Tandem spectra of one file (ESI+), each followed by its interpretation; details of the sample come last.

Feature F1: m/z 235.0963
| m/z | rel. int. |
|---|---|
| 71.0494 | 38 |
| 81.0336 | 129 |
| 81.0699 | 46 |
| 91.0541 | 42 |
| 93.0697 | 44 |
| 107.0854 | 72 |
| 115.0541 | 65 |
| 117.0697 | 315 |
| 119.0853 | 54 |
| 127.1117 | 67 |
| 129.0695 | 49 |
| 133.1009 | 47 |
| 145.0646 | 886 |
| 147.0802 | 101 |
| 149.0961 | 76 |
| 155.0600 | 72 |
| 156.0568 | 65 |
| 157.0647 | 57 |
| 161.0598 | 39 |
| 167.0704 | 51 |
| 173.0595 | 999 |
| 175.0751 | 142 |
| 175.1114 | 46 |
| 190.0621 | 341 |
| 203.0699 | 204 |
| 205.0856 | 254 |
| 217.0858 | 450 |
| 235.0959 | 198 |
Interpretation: The ion is C13H15O4+. (p = 1.00). Elutes at 3.9 min.
Fragment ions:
235.0959 precursor
217.0858 C13H13O3+ loss of H2O
205.0856 C12H13O3+ loss of CH2O
203.0699 C12H11O3+ loss of CH4O
190.0621 C11H10O3+•
175.0751 C11H11O2+ loss of C2H4O2
173.0595 C11H9O2+ loss of C2H6O2
167.0704 C9H11O3+ loss of C4H4O
157.0647 C11H9O+ loss of C2H6O3
149.0961 C10H13O+ loss of C3H2O3
147.0802 C10H11O+ loss of C3H4O3
145.0646 C10H9O+ loss of C3H6O3
133.1009 C10H13+
129.0695 C10H9+
119.0853 C9H11+
117.0697 C9H9+
115.0541 C9H7+
107.0854 C8H11+
93.0697 C7H9+
91.0541 C7H7+
81.0699 C6H9+
81.0336 C5H5O+

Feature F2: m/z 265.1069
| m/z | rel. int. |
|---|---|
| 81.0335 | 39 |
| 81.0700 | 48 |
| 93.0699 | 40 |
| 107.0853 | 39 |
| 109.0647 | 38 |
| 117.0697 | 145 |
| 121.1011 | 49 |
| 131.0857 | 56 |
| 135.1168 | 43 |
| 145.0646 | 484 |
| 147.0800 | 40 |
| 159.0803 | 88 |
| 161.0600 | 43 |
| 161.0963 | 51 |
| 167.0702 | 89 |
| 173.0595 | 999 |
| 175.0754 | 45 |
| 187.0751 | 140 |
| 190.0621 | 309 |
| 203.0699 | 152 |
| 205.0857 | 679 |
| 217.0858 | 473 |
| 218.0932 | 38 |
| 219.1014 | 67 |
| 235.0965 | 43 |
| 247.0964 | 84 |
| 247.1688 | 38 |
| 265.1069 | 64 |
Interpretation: The ion is C14H17O5+. (p = 1.00). Elutes at 3.9 min.
Fragment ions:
265.1069 precursor
247.0964 C14H15O4+ loss of H2O
235.0965 C13H15O4+ loss of CH2O
219.1014 C13H15O3+ loss of CH2O2
217.0858 C13H13O3+ loss of CH4O2
205.0857 C12H13O3+ loss of C2H4O2
203.0699 C12H11O3+ loss of C2H6O2
190.0621 C11H10O3+•
187.0751 C12H11O2+ loss of C2H6O3
175.0754 C11H11O2+ loss of C3H6O3
173.0595 C11H9O2+ loss of C3H8O3
167.0702 C9H11O3+ loss of C5H6O2
161.0963 C11H13O+
161.0600 C10H9O2+
159.0803 C11H11O+
147.0800 C10H11O+
145.0646 C10H9O+
135.1168 C10H15+
131.0857 C10H11+
121.1011 C9H13+
117.0697 C9H9+
93.0699 C7H9+
81.0700 C6H9+

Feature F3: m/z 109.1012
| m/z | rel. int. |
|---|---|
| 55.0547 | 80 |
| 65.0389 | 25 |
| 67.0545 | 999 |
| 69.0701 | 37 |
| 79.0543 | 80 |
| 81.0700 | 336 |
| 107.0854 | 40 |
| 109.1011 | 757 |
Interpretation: The ion is C8H13+. (p = 1.00). Elutes at 3.8 min.
Fragment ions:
109.1011 precursor
81.0700 C6H9+ loss of C2H4
79.0543 C6H7+ loss of C2H6
67.0545 C5H7+ loss of C3H6
55.0547 C4H7+ loss of C4H6

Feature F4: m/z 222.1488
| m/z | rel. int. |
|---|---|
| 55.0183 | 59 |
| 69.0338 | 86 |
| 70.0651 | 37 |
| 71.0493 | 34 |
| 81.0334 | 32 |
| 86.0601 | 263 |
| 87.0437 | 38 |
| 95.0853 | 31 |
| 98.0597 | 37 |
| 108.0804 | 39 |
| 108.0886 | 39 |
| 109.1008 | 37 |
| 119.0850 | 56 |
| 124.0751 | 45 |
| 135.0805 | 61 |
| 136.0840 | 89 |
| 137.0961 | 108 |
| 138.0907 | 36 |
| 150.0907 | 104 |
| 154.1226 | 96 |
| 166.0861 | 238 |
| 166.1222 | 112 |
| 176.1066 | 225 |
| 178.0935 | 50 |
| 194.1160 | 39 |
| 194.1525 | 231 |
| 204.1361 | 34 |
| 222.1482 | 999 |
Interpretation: The ion is C13H20NO2+. (p = 0.99). Elutes at 3.7 min.
Fragment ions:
222.1482 precursor
176.1066 C11H14NO+ loss of C2H6O
166.1222 C10H16NO+ loss of C3H4O
166.0861 C9H12NO2+ loss of C4H8
154.1226 C9H16NO+ loss of C4H4O
150.0907 C9H12NO+ loss of C4H8O
138.0907 C8H12NO+ loss of C5H8O
137.0961 C9H13O+ loss of C4H7NO
135.0805 C9H11O+ loss of C4H9NO
124.0751 C7H10NO+ loss of C6H10O
119.0850 C9H11+
109.1008 C8H13+
108.0804 C7H10N+
98.0597 C5H8NO+
95.0853 C7H11+
87.0437 C4H7O2+
86.0601 C4H8NO+
81.0334 C5H5O+
71.0493 C4H7O+
70.0651 C4H8N+
69.0338 C4H5O+
55.0183 C3H3O+

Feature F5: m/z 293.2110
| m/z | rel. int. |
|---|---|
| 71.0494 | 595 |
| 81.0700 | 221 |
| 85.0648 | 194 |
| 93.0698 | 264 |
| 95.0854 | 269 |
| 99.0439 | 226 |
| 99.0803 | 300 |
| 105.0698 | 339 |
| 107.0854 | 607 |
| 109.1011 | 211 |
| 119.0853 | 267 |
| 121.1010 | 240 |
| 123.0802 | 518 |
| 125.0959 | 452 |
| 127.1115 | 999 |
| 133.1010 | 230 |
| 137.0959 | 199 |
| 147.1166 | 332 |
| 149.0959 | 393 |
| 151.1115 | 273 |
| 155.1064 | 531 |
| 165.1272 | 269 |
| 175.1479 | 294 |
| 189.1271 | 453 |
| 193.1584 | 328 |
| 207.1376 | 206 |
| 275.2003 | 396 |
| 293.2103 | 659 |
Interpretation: The ion is C18H29O3+. (p = 1.00). Elutes at 3.9 min.
Fragment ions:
293.2103 precursor
275.2003 C18H27O2+ loss of H2O
207.1376 C13H19O2+ loss of C5H10O
193.1584 C13H21O+
189.1271 C13H17O+
175.1479 C13H19+
165.1272 C11H17O+
155.1064 C9H15O2+
151.1115 C10H15O+
149.0959 C10H13O+
147.1166 C11H15+
137.0959 C9H13O+
133.1010 C10H13+
127.1115 C8H15O+
125.0959 C8H13O+
123.0802 C8H11O+
121.1010 C9H13+
119.0853 C9H11+
109.1011 C8H13+
107.0854 C8H11+
105.0698 C8H9+
99.0803 C6H11O+
99.0439 C5H7O2+
95.0854 C7H11+
93.0698 C7H9+
85.0648 C5H9O+
81.0700 C6H9+
71.0494 C4H7O+

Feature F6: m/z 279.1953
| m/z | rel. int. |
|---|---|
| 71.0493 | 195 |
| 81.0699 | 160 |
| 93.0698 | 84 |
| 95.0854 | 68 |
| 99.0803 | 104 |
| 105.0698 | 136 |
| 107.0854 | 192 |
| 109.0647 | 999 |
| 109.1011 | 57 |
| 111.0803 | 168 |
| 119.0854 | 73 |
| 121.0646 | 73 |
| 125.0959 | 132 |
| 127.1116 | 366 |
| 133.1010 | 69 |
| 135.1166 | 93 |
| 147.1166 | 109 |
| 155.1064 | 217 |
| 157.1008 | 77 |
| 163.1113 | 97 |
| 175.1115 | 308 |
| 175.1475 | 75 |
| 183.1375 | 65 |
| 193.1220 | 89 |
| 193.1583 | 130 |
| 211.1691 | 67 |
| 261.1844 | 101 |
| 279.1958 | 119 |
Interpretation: The ion is C17H27O3+. (p = 0.99). Elutes at 3.9 min.
Fragment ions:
279.1958 precursor
261.1844 C17H25O2+ loss of H2O
211.1691 C13H23O2+ loss of C4H4O
193.1583 C13H21O+ loss of C4H6O2
193.1220 C12H17O2+ loss of C5H10O
183.1375 C11H19O2+ loss of C6H8O
175.1475 C13H19+
175.1115 C12H15O+
163.1113 C11H15O+
155.1064 C9H15O2+
147.1166 C11H15+
135.1166 C10H15+
133.1010 C10H13+
127.1116 C8H15O+
125.0959 C8H13O+
121.0646 C8H9O+
119.0854 C9H11+
111.0803 C7H11O+
109.1011 C8H13+
109.0647 C7H9O+
107.0854 C8H11+
105.0698 C8H9+
99.0803 C6H11O+
95.0854 C7H11+
93.0698 C7H9+
81.0699 C6H9+
71.0493 C4H7O+

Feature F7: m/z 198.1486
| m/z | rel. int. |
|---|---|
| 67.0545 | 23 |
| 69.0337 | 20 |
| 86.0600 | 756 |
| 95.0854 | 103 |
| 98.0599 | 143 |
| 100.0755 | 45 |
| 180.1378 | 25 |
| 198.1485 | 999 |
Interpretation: The ion is C11H20NO2+. (p = 1.00). Elutes at 3.9 min.
Fragment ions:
198.1485 precursor
100.0755 C5H10NO+ loss of C6H10O
98.0599 C5H8NO+
95.0854 C7H11+
86.0600 C4H8NO+

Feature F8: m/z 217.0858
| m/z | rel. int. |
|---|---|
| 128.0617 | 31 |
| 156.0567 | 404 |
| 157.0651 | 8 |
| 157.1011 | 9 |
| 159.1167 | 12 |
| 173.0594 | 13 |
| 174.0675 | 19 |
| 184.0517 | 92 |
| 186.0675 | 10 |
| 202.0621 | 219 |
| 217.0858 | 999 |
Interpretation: The ion is C13H13O3+. (p = 1.00). Elutes at 3.9 min.
Fragment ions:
217.0858 precursor
202.0621 C12H10O3+•
184.0517 C12H8O2+•
156.0567 C11H8O+•

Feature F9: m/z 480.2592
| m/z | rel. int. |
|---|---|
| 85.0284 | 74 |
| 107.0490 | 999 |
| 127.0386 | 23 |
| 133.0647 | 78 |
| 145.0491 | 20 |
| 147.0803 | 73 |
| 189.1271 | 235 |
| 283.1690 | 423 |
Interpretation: Putatively 2-[1,7-bis(4-hydroxyphenyl)heptan-3-yloxy]-6-(hydroxymethyl)oxane-3,4,5-triol (C25H34O8, [M+NH4]+): OCC1OC(OC(CCCCc2ccc(O)cc2)CCc2ccc(O)cc2)C(O)C(O)C1O Regioisomers cannot be ruled out by MS2. Elutes at 3.9 min.
Fragment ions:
283.1690 C19H23O2+
189.1271 C13H17O+
147.0803 C10H11O+
133.0647 C9H9O+
107.0490 C7H7O+
85.0284 C4H5O2+

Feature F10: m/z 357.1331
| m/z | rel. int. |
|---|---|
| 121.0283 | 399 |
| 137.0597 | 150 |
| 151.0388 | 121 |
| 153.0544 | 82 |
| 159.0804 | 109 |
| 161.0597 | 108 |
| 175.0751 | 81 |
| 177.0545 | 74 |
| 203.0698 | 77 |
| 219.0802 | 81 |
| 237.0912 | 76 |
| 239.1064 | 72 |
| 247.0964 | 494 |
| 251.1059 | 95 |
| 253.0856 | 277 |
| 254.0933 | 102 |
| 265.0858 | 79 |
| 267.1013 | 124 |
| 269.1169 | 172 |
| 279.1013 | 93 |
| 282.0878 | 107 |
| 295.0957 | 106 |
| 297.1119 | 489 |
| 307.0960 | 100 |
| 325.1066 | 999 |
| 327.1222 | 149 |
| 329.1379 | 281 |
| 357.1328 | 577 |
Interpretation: The ion is C20H21O6+. (p = 0.99). Elutes at 3.8 min.
Fragment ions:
357.1328 precursor
329.1379 C19H21O5+ loss of CO
327.1222 C19H19O5+ loss of CH2O
325.1066 C19H17O5+ loss of CH4O
307.0960 C19H15O4+ loss of CH6O2
297.1119 C18H17O4+ loss of C2H4O2
295.0957 C18H15O4+ loss of C2H6O2
282.0878 C17H14O4+•
279.1013 C18H15O3+ loss of C2H6O3
269.1169 C17H17O3+ loss of C3H4O3
267.1013 C17H15O3+ loss of C3H6O3
265.0858 C17H13O3+ loss of C3H8O3
254.0933 C16H14O3+•
253.0856 C16H13O3+
251.1059 C17H15O2+
247.0964 C14H15O4+
239.1064 C16H15O2+
237.0912 C16H13O2+
219.0802 C16H11O+
203.0698 C12H11O3+
177.0545 C10H9O3+
175.0751 C11H11O2+
161.0597 C10H9O2+
159.0804 C11H11O+
153.0544 C8H9O3+
151.0388 C8H7O3+
137.0597 C8H9O2+
121.0283 C7H5O2+

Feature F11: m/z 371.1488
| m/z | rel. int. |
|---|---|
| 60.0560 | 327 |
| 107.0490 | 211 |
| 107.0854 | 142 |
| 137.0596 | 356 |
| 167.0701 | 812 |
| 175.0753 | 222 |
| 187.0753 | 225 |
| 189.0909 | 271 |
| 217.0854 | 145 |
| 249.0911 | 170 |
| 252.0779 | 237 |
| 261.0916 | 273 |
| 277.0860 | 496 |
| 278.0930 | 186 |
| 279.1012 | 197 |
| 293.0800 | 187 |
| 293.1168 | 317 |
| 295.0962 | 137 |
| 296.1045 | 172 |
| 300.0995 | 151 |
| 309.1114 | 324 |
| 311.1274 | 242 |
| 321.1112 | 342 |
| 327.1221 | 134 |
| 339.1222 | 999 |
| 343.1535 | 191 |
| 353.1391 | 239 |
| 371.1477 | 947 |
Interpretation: The ion is C21H23O6+. (p = 0.98). Elutes at 3.9 min.
Fragment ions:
371.1477 precursor
353.1391 C21H21O5+ loss of H2O
343.1535 C20H23O5+ loss of CO
339.1222 C20H19O5+ loss of CH4O
327.1221 C19H19O5+ loss of C2H4O
321.1112 C20H17O4+ loss of CH6O2
311.1274 C19H19O4+ loss of C2H4O2
309.1114 C19H17O4+ loss of C2H6O2
300.0995 C17H16O5+•
296.1045 C18H16O4+•
295.0962 C18H15O4+ loss of C3H8O2
293.1168 C19H17O3+ loss of C2H6O3
293.0800 C18H13O4+ loss of C3H10O2
279.1012 C18H15O3+ loss of C3H8O3
278.0930 C18H14O3+•
277.0860 C18H13O3+ loss of C3H10O3
261.0916 C18H13O2+
252.0779 C16H12O3+•
249.0911 C17H13O2+
217.0854 C13H13O3+
189.0909 C12H13O2+
187.0753 C12H11O2+
175.0753 C11H11O2+
167.0701 C9H11O3+
137.0596 C8H9O2+
107.0854 C8H11+
107.0490 C7H7O+

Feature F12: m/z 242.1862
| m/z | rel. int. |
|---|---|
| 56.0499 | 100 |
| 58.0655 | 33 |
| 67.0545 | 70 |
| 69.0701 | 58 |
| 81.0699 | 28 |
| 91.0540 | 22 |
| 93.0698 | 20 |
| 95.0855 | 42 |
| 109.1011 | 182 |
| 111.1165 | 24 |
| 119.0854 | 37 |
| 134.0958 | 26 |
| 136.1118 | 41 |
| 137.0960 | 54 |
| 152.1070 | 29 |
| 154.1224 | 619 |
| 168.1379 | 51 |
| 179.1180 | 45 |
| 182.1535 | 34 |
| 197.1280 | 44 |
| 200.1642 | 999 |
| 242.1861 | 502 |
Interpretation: The ion is C12H24N3O2+. (p = 0.95). Elutes at 3.8 min.
Fragment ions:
242.1861 precursor
200.1642 C11H22NO2+ loss of CH2N2
197.1280 C10H17N2O2+ loss of C2H7N
179.1180 C10H15N2O+ loss of C2H9NO
168.1379 C10H18NO+ loss of C2H6N2O
154.1224 C9H16NO+ loss of C3H8N2O
137.0960 C9H13O+
136.1118 C9H14N+
109.1011 C8H13+
95.0855 C7H11+
69.0701 C5H9+
67.0545 C5H7+
56.0499 C3H6N+

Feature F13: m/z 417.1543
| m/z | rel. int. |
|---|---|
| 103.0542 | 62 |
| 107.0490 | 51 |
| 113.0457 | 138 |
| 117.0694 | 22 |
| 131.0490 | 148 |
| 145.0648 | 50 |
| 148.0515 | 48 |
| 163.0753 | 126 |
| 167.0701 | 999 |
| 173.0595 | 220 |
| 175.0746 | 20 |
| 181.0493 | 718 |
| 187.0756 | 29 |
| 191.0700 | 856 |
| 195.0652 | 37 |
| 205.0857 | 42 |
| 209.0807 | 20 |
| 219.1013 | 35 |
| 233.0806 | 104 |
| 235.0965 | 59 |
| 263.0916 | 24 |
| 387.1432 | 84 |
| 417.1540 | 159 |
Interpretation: The ion is C22H25O8+. (p = 1.00). Elutes at 4.0 min.
Fragment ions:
417.1540 precursor
387.1432 C21H23O7+ loss of CH2O
235.0965 C13H15O4+
233.0806 C13H13O4+
205.0857 C12H13O3+
191.0700 C11H11O3+
181.0493 C9H9O4+
173.0595 C11H9O2+
167.0701 C9H11O3+
163.0753 C10H11O2+
145.0648 C10H9O+
131.0490 C9H7O+
107.0490 C7H7O+
103.0542 C8H7+

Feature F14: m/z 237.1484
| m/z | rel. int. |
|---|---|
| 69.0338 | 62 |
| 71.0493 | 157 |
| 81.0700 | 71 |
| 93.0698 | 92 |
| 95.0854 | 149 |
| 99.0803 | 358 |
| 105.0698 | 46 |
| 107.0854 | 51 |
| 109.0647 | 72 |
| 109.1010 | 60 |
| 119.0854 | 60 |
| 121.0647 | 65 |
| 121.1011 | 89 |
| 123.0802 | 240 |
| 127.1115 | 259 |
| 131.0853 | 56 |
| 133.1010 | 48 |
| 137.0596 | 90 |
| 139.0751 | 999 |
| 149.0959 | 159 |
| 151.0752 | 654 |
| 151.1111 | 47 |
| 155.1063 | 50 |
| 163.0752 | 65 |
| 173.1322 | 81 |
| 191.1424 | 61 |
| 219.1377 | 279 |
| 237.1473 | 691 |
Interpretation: The ion is C14H21O3+. (p = 1.00). Elutes at 3.7 min.
Fragment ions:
237.1473 precursor
219.1377 C14H19O2+ loss of H2O
191.1424 C13H19O+ loss of CH2O2
173.1322 C13H17+ loss of CH2O2 + H2O
163.0752 C10H11O2+ loss of C4H10O
155.1063 C9H15O2+ loss of C5H6O
151.1111 C10H15O+ loss of C4H6O2
151.0752 C9H11O2+ loss of C5H10O
149.0959 C10H13O+ loss of C4H8O2
139.0751 C8H11O2+ loss of C6H10O
137.0596 C8H9O2+
133.1010 C10H13+
131.0853 C10H11+
127.1115 C8H15O+
123.0802 C8H11O+
121.1011 C9H13+
121.0647 C8H9O+
119.0854 C9H11+
109.1010 C8H13+
109.0647 C7H9O+
107.0854 C8H11+
105.0698 C8H9+
99.0803 C6H11O+
95.0854 C7H11+
93.0698 C7H9+
81.0700 C6H9+
71.0493 C4H7O+
69.0338 C4H5O+

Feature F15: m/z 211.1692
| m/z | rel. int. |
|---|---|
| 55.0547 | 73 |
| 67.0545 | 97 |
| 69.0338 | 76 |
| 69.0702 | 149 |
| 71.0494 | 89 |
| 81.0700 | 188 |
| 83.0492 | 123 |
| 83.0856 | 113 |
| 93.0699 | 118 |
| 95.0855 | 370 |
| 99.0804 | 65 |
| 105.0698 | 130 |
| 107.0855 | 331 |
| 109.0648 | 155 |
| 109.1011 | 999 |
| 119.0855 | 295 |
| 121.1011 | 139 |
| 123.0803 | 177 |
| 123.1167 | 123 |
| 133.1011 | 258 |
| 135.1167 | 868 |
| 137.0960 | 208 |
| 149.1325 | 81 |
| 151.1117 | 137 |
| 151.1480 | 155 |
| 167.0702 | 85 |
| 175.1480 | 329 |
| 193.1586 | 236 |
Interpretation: C13H23O2+; most likely C13H22O2 as [M+H]+. No structure assigned. (p = 0.83). Elutes at 3.8 min.
Fragment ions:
193.1586 C13H21O+ loss of H2O
175.1480 C13H19+ loss of 2 H2O
151.1480 C11H19+ loss of C2H4O2
151.1117 C10H15O+ loss of C3H8O
149.1325 C11H17+ loss of C2H6O2
137.0960 C9H13O+ loss of C4H10O
135.1167 C10H15+ loss of C3H8O2
133.1011 C10H13+ loss of C3H10O2
123.1167 C9H15+ loss of C4H8O2
123.0803 C8H11O+ loss of C5H12O
121.1011 C9H13+ loss of C4H10O2
109.1011 C8H13+
109.0648 C7H9O+
107.0855 C8H11+
105.0698 C8H9+
99.0804 C6H11O+
95.0855 C7H11+
93.0699 C7H9+
83.0856 C6H11+
83.0492 C5H7O+
81.0700 C6H9+
71.0494 C4H7O+
69.0702 C5H9+
69.0338 C4H5O+
67.0545 C5H7+
55.0547 C4H7+

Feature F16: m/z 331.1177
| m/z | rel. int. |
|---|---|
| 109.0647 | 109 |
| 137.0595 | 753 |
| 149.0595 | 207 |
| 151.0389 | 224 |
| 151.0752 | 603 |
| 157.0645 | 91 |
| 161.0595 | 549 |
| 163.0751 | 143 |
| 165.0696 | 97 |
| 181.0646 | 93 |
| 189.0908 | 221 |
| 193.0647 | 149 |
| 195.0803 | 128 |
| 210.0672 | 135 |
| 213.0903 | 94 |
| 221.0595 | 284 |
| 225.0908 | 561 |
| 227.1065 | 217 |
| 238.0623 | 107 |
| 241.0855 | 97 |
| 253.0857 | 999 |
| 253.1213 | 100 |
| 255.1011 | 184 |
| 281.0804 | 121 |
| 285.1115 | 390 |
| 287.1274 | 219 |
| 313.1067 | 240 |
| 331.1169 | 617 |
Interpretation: C18H19O6+; most likely C18H18O6 as [M+H]+. No structure assigned. (p = 0.94). Elutes at 3.7 min.
Fragment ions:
331.1169 precursor
313.1067 C18H17O5+ loss of H2O
287.1274 C17H19O4+ loss of CO2
285.1115 C17H17O4+ loss of CH2O2
281.0804 C17H13O4+ loss of CH6O2
255.1011 C16H15O3+ loss of C2H4O3
253.1213 C17H17O2+ loss of CH2O4
253.0857 C16H13O3+ loss of C2H6O3
241.0855 C15H13O3+ loss of C3H6O3
238.0623 C15H10O3+•
227.1065 C15H15O2+
225.0908 C15H13O2+
221.0595 C15H9O2+
213.0903 C14H13O2+
210.0672 C14H10O2+•
195.0803 C14H11O+
193.0647 C14H9O+
189.0908 C12H13O2+
181.0646 C13H9O+
165.0696 C13H9+
163.0751 C10H11O2+
161.0595 C10H9O2+
157.0645 C11H9O+
151.0752 C9H11O2+
151.0389 C8H7O3+
149.0595 C9H9O2+
137.0595 C8H9O2+
109.0647 C7H9O+
Structure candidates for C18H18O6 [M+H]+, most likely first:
Ficusal, COc1cc(C2Oc3c(OC)cc(C=O)cc3C2CO)ccc1O, p=29%
COc1cc(O)cc(C2Oc3c(OC)cc(C=O)cc3C2CO)c1, p=5%
3,4-bis(4-hydroxy-3-methoxyphenyl)oxolan-2-one, COc1cc(C2COC(=O)C2c2ccc(O)c(OC)c2)ccc1O, p=5%
none of these, p=61%

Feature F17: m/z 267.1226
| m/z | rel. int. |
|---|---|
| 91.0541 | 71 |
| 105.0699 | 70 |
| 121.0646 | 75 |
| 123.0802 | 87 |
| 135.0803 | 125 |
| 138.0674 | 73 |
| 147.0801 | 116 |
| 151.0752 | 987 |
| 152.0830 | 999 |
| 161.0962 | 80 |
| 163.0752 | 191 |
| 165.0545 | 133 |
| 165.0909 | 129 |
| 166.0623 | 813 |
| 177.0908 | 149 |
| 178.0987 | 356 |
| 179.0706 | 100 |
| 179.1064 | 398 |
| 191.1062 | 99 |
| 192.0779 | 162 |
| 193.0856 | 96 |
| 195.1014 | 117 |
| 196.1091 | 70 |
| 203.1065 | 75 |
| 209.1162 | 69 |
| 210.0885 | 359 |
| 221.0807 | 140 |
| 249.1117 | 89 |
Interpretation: The ion is C14H19O5+. (p = 0.97). Elutes at 3.6 min.
Fragment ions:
249.1117 C14H17O4+ loss of H2O
221.0807 C12H13O4+ loss of C2H6O
210.0885 C11H14O4+•
209.1162 C12H17O3+ loss of C2H2O2
203.1065 C13H15O2+ loss of CH2O2 + H2O
195.1014 C11H15O3+ loss of C3H4O2
193.0856 C11H13O3+ loss of C3H6O2
192.0779 C11H12O3+•
191.1062 C12H15O2+ loss of C2H4O3
179.1064 C11H15O2+ loss of C3H4O3
179.0706 C10H11O3+ loss of C4H8O2
178.0987 C11H14O2+•
177.0908 C11H13O2+ loss of C3H6O3
166.0623 C9H10O3+•
165.0909 C10H13O2+
165.0545 C9H9O3+
163.0752 C10H11O2+
161.0962 C11H13O+
152.0830 C9H12O2+•
151.0752 C9H11O2+
147.0801 C10H11O+
135.0803 C9H11O+
123.0802 C8H11O+
121.0646 C8H9O+
105.0699 C8H9+
91.0541 C7H7+

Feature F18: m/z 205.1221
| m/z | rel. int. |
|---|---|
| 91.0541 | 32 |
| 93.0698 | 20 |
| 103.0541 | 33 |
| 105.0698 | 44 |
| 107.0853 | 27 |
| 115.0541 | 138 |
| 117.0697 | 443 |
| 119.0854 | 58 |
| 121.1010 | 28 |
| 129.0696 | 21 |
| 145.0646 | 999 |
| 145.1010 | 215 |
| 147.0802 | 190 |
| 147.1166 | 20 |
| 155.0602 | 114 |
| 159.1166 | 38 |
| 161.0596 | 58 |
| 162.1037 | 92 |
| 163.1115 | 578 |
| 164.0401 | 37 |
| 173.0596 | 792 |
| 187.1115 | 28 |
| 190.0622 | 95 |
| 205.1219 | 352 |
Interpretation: The ion is C13H17O2+. (p = 1.00). Elutes at 3.9 min.
Fragment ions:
205.1219 precursor
163.1115 C11H15O+ loss of C2H2O
161.0596 C10H9O2+ loss of C3H8
147.0802 C10H11O+ loss of C3H6O
145.1010 C11H13+ loss of C2H4O2
145.0646 C10H9O+ loss of C3H8O
119.0854 C9H11+ loss of C4H6O2
117.0697 C9H9+ loss of C4H8O2
115.0541 C9H7+ loss of C4H10O2
105.0698 C8H9+

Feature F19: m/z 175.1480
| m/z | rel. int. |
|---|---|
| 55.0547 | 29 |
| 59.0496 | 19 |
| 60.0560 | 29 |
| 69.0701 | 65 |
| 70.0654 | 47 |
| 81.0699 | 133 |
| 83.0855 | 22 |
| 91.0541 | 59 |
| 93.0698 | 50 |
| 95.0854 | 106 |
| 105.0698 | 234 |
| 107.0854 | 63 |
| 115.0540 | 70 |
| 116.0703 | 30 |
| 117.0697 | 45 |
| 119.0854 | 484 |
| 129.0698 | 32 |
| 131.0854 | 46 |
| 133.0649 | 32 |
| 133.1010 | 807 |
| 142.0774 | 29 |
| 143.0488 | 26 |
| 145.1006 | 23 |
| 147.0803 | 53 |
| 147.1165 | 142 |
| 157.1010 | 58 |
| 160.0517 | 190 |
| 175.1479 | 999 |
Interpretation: The ion is C13H19+. (p = 1.00). Elutes at 3.9 min.
Fragment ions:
175.1479 precursor
147.1165 C11H15+ loss of C2H4
133.1010 C10H13+ loss of C3H6
131.0854 C10H11+ loss of C3H8
119.0854 C9H11+ loss of C4H8
117.0697 C9H9+ loss of C4H10
107.0854 C8H11+ loss of C5H8
105.0698 C8H9+ loss of C5H10
95.0854 C7H11+ loss of C6H8
93.0698 C7H9+ loss of C6H10
91.0541 C7H7+ loss of C6H12
81.0699 C6H9+ loss of C7H10
69.0701 C5H9+

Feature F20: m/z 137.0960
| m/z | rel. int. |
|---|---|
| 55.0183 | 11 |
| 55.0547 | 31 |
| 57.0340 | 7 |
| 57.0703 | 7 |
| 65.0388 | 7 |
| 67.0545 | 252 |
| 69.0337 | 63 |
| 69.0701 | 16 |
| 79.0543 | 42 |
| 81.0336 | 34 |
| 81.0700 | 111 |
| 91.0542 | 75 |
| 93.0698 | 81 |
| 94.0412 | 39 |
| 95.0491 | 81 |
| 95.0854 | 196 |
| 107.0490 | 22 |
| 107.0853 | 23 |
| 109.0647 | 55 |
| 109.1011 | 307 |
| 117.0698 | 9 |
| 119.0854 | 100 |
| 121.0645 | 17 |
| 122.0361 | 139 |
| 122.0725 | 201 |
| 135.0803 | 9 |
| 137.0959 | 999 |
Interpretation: The ion is C9H13O+. (p = 1.00). Elutes at 3.7 min.
Fragment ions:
137.0959 precursor
122.0725 C8H10O+•
121.0645 C8H9O+ loss of CH4
119.0854 C9H11+ loss of H2O
109.1011 C8H13+ loss of CO
109.0647 C7H9O+ loss of C2H4
107.0853 C8H11+ loss of CH2O
107.0490 C7H7O+ loss of C2H6
95.0854 C7H11+ loss of C2H2O
95.0491 C6H7O+ loss of C3H6
94.0412 C6H6O+•
93.0698 C7H9+ loss of C2H4O
91.0542 C7H7+ loss of C2H6O
81.0700 C6H9+ loss of C3H4O
81.0336 C5H5O+ loss of C4H8
79.0543 C6H7+ loss of C3H6O
69.0701 C5H9+ loss of C4H4O
69.0337 C4H5O+ loss of C5H8
67.0545 C5H7+ loss of C4H6O
55.0547 C4H7+ loss of C5H6O

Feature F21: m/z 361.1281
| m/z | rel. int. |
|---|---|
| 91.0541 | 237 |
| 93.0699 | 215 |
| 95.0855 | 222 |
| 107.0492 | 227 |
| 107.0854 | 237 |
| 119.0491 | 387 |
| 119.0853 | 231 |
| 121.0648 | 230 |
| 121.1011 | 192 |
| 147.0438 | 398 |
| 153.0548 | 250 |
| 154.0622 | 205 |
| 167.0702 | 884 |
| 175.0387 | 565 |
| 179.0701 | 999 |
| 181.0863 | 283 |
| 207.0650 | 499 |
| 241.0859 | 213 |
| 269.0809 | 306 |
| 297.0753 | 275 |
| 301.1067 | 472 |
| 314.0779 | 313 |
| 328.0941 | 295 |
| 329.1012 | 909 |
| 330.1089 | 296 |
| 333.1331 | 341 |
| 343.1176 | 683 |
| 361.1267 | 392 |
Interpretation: The ion is C19H21O7+. (p = 1.00). Elutes at 3.7 min.
Fragment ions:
361.1267 precursor
343.1176 C19H19O6+ loss of H2O
333.1331 C18H21O6+ loss of CO
330.1089 C18H18O6+•
329.1012 C18H17O6+ loss of CH4O
328.0941 C18H16O6+•
314.0779 C17H14O6+•
301.1067 C17H17O5+ loss of C2H4O2
297.0753 C17H13O5+ loss of C2H8O2
269.0809 C16H13O4+ loss of C3H8O3
241.0859 C15H13O3+
207.0650 C11H11O4+
181.0863 C10H13O3+
179.0701 C10H11O3+
175.0387 C10H7O3+
167.0702 C9H11O3+
154.0622 C8H10O3+•
153.0548 C8H9O3+
147.0438 C9H7O2+
121.1011 C9H13+
121.0648 C8H9O+
119.0853 C9H11+
119.0491 C8H7O+
107.0854 C8H11+
107.0492 C7H7O+
95.0855 C7H11+
93.0699 C7H9+
91.0541 C7H7+

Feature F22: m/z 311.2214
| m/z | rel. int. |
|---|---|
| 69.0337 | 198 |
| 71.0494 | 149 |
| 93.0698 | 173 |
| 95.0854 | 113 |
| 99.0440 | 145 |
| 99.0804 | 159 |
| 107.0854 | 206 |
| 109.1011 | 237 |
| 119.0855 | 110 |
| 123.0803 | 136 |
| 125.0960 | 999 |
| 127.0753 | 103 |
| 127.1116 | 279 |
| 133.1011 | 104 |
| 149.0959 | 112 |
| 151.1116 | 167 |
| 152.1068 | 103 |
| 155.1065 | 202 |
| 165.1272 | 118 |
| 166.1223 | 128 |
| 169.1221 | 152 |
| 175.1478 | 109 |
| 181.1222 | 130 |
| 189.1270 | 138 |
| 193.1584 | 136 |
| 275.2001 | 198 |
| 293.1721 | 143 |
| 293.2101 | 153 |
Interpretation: The ion is C18H31O4+. (p = 1.00). Elutes at 3.9 min.
Fragment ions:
293.2101 C18H29O3+ loss of H2O
275.2001 C18H27O2+ loss of 2 H2O
193.1584 C13H21O+
181.1222 C11H17O2+
175.1478 C13H19+
169.1221 C10H17O2+
165.1272 C11H17O+
155.1065 C9H15O2+
151.1116 C10H15O+
149.0959 C10H13O+
133.1011 C10H13+
127.1116 C8H15O+
127.0753 C7H11O2+
125.0960 C8H13O+
123.0803 C8H11O+
119.0855 C9H11+
109.1011 C8H13+
107.0854 C8H11+
99.0804 C6H11O+
99.0440 C5H7O2+
95.0854 C7H11+
93.0698 C7H9+
71.0494 C4H7O+
69.0337 C4H5O+

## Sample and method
Source given for the study: environmental samples
MS platform: Q Exactive
Method: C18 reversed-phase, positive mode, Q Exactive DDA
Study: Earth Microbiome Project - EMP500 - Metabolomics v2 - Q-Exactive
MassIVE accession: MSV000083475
